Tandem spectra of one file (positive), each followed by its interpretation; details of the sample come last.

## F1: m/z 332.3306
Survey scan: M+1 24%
strong (>30%): 58.0650 [C3H8N+] 91.0541 [C7H7+] 332.3311 [precursor]
medium (5-30%): 240.2682 [C16H34N+ (loss of C7H8)]
weak (<5%): 217.0076 297.6847
-> Ion formula C23H42N+; adduct and structure open. Retention time: 14.1 min. Collision energy 50.

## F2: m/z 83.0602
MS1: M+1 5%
strong (>30%): 42.0338 [C2H4N+ (loss of C2H3N)] 83.0603 [precursor]
weak (<5%): 48.9801 61.9403 69.9719
-> Ion formula C4H7N2+; adduct and structure open. Retention time: 14.1 min. Collision energy 50.

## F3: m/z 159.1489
strong (>30%): 44.0493 [C2H6N+ (loss of C6H13NO)] 72.0809 [C4H10N+ (loss of C4H9NO)] 87.0383 136.8280
-> Ion formula C8H19N2O+; adduct and structure open. Retention time: 13.9 min. Collision energy 50.

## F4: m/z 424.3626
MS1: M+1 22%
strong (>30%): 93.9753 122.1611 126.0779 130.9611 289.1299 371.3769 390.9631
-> No confident match or formula. Retention time: 14.0 min. Collision energy 50.

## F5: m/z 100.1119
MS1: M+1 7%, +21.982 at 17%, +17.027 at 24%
strong (>30%): 100.1120 [precursor]
medium (5-30%): 55.0543 [C4H7+ (loss of C2H7N)] 83.0858 [C6H11+ (loss of NH3)]
-> Ion formula C6H14N+; adduct and structure open. Retention time: 13.9 min. Collision energy 50.

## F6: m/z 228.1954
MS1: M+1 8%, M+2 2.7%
strong (>30%): 81.0702 [C6H9+ (loss of C7H17NO2)] 95.0850 [C7H11+ (loss of C6H15NO2)] 109.1010 [C8H13+ (loss of C5H13NO2)] 117.8396 139.1783
-> Ion formula C13H26NO2+; adduct and structure open. Retention time: 14.1 min. Collision energy 50.

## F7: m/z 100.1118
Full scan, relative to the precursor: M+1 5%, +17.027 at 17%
strong (>30%): 100.1120 [precursor]
medium (5-30%): 41.0664 55.0543 [C4H7+ (loss of C2H7N)] 83.0857 [C6H11+ (loss of NH3)]
-> Ion formula C6H14N+; adduct and structure open. Retention time: 14.0 min. Collision energy 50.

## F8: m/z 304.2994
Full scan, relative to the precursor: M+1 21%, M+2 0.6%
strong (>30%): 58.0651 [C3H8N+] 91.0542 [C7H7+] 304.3000 [precursor]
medium (5-30%): 212.2372 [C14H30N+ (loss of C7H8)]
weak (<5%): 77.0331
-> [M]+ of C21H38N: Benzododecinium, CCCCCCCCCCCC[N+](C)(C)Cc1ccccc1, or an isomer much like it. Retention time: 14.0 min. Collision energy 50.
Candidates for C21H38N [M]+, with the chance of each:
- Benzododecinium, CCCCCCCCCCCC[N+](C)(C)Cc1ccccc1, p=0.97
- none of these, p=0.03

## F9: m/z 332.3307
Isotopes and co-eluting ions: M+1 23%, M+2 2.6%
strong (>30%): 58.0651 [C3H8N+] 91.0542 [C7H7+] 332.3310 [precursor]
medium (5-30%): 240.2685 [C16H34N+ (loss of C7H8)]
-> Ion formula C23H42N+; adduct and structure open. Retention time: 13.9 min. Collision energy 50.

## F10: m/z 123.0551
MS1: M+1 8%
strong (>30%): 123.0551 [precursor]
medium (5-30%): 76.0941 80.0496 [C5H6N+ (loss of HNCO)] 96.0447 [C5H6NO+ (loss of HCN)] 109.9485 118.0109
-> Ion C6H7N2O+, likely [M+H]+ of C6H6N2O; structure open. Retention time: 14.0 min. Collision energy 50.
Candidates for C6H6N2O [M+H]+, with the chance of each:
- Nicotinamide, NC(=O)c1cccnc1, p=0.30
- Isonicotinamide, NC(=O)c1ccncc1, p=0.25
- none of these, p=0.45

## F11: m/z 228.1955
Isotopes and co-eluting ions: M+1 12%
strong (>30%): 95.0856 [C7H11+ (loss of C6H15NO2)] 109.1010 [C8H13+ (loss of C5H13NO2)] 132.0466
-> Ion formula C13H26NO2+; adduct and structure open. Retention time: 13.9 min. Collision energy 50.

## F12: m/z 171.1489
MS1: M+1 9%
strong (>30%): 46.0652 [C2H8N+ (loss of C7H11NO)] 55.0543 [C4H7+ (loss of C5H12N2O)] 72.0445 [C3H6NO+ (loss of C6H13N)] 83.0854 [C6H11+ (*C1CCCCC1)] 89.0709 [C3H9N2O+ (loss of C6H10)] 171.1494 [precursor]
-> C9H18N2O, seen as [M+H]+; assigned to 3-Cyclohexyl-1,1-dimethylurea, CN(C)C(=O)NC1CCCCC1. Retention time: 14.0 min. Collision energy 50.
Candidates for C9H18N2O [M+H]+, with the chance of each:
- 3-Cyclohexyl-1,1-dimethylurea, CN(C)C(=O)NC1CCCCC1, p=0.92
- none of these, p=0.08

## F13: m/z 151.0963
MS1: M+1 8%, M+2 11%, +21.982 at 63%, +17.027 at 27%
strong (>30%): 42.0500 45.0336 [C2H5O+ (loss of C4H10O3)] 51.0391 111.9657
-> Ion formula C6H15O4+; adduct and structure open. Retention time: 14.0 min. Collision energy 50.
Candidates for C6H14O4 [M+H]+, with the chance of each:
- Triethylene glycol, OCCOCCOCCO, p=0.25
- 2,4-dimethoxybutane-1,3-diol, COCC(O)C(CO)OC, p=0.04
- none of these, p=0.71

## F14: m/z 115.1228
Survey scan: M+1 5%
strong (>30%): 72.0808 [C4H10N+ (loss of C2H5N)]
medium (5-30%): 55.0543 [C4H7+ (loss of C2H8N2)] 70.0652 [C4H8N+ (loss of C2H7N)] 87.0914 [C4H11N2+ (loss of C2H4)] 115.1232 [precursor]
weak (<5%): 82.9891 97.9508
-> Ion C6H15N2+, likely [M+H]+ of C6H14N2; structure open. Retention time: 13.9 min. Collision energy 50.
Candidates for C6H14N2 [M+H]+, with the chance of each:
- 2,4,5-trimethylimidazolidine, CC1NC(C)C(C)N1, p=0.05
- 2-methyl-1,3-diazepane, CC1NCCCCN1, p=0.04
- N'-ethenylbutane-1,4-diamine, C=CNCCCCN, p=0.04
- 2-(aziridin-1-yl)-2-methylpropan-1-amine, CC(C)(CN)N1CC1, p=0.03
- none of these, p=0.84

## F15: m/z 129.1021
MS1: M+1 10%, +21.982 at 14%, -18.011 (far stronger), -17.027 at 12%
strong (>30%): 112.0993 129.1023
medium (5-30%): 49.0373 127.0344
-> Ion formula C6H13N2O+; adduct and structure open. Retention time: 13.9 min. Collision energy 50.

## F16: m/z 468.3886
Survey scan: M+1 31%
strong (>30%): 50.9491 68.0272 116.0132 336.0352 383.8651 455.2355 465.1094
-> No annotation. Retention time: 14.0 min. Collision energy 50.

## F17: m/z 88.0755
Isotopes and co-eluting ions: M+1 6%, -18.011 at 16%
strong (>30%): 70.0651 [C4H8N+ (loss of H2O)] 88.0757 [precursor]
medium (5-30%): 43.0178 [C2H3O+ (loss of C2H7N)] 71.0491 [C4H7O+ (loss of NH3)] 74.0334
-> Ion C4H10NO+, likely [M+H]+ of C4H9NO; structure open. Retention time: 14.0 min. Collision energy 50.
Candidates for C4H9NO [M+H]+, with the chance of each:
- 3-aminobutan-2-one, CC(=O)C(C)N, p=0.12
- 4-iminobutan-2-ol, CC(O)CC=N, p=0.03
- none of these, p=0.85

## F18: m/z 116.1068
strong (>30%): 70.0651 [C4H8N+ (loss of C2H6O)] 72.0808 [C4H10N+ (loss of C2H4O)] 98.0964 [C6H12N+ (loss of H2O)]
medium (5-30%): 84.0191 116.1071 [precursor]
-> Ion formula C6H14NO+; adduct and structure open. Retention time: 14.0 min. Collision energy 50.

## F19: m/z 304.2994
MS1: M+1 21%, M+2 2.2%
strong (>30%): 58.0650 [C3H8N+] 91.0542 [C7H7+] 304.2999 [precursor]
medium (5-30%): 212.2378 [C14H30N+ (loss of C7H8)]
-> [M]+ of C21H38N: Benzododecinium, CCCCCCCCCCCC[N+](C)(C)Cc1ccccc1, or an isomer much like it. Retention time: 13.9 min. Collision energy 50.
Candidates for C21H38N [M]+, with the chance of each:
- Benzododecinium, CCCCCCCCCCCC[N+](C)(C)Cc1ccccc1, p=0.97
- none of these, p=0.03

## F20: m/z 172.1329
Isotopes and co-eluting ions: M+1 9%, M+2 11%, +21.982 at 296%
strong (>30%): 59.9878 67.0542 [C5H7+ (loss of C4H11NO2)] 73.0014 109.1013 [C8H13+ (loss of CH5NO2)]
-> Ion formula C9H18NO2+; adduct and structure open. Retention time: 14.0 min. Collision energy 50.

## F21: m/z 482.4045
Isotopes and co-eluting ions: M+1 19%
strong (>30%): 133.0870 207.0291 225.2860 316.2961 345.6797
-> No confident match or formula. Retention time: 14.1 min. Collision energy 50.

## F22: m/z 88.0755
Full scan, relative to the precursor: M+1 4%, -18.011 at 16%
strong (>30%): 70.0651 [C4H8N+ (loss of H2O)] 88.0757 [precursor]
medium (5-30%): 43.0179 [C2H3O+ (loss of C2H7N)] 43.0542 [C3H7+ (loss of CH3NO)]
-> Ion C4H10NO+, likely [M+H]+ of C4H9NO; structure open. Retention time: 13.9 min. Collision energy 50.
Candidates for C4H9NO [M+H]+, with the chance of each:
- 3-aminobutan-2-one, CC(=O)C(C)N, p=0.19
- none of these, p=0.81

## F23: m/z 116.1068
strong (>30%): 70.0651 [C4H8N+ (loss of C2H6O)] 72.0809 [C4H10N+ (loss of C2H4O)]
medium (5-30%): 71.0139 94.9551 98.0969 [C6H12N+ (loss of H2O)]
-> Ion formula C6H14NO+; adduct and structure open. Retention time: 14.1 min. Collision energy 50.

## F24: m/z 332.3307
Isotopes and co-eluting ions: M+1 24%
strong (>30%): 58.0651 [C3H8N+] 91.0542 [C7H7+] 332.3308 [precursor]
medium (5-30%): 240.2685 [C16H34N+ (loss of C7H8)]
-> [M]+ of C23H42N: Benzyl-dimethyl-tetradecylammonium, CCCCCCCCCCCCCC[N+](C)(C)Cc1ccccc1, or an isomer much like it. Retention time: 14.0 min. Collision energy 50.
Candidates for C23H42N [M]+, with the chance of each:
- Benzyl-dimethyl-tetradecylammonium, CCCCCCCCCCCCCC[N+](C)(C)Cc1ccccc1, p=0.96
- none of these, p=0.04

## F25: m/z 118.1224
strong (>30%): 58.0651 [C3H8N+ (loss of C3H8O)] 59.0729 72.0807 [C4H10N+ (loss of C2H6O)]
medium (5-30%): 55.0542 [C4H7+ (loss of C2H9NO)] 118.1227 [precursor]
-> Ion formula C6H16NO+; adduct and structure open. Retention time: 14.0 min. Collision energy 50.
Candidates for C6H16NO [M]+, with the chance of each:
- 2-methylcholine, CC(O)C[N+](C)(C)C, p=0.10
- none of these, p=0.90

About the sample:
MS platform: Thermo Orbitrap Exploris 240
This injection: run type: blank
Dataset: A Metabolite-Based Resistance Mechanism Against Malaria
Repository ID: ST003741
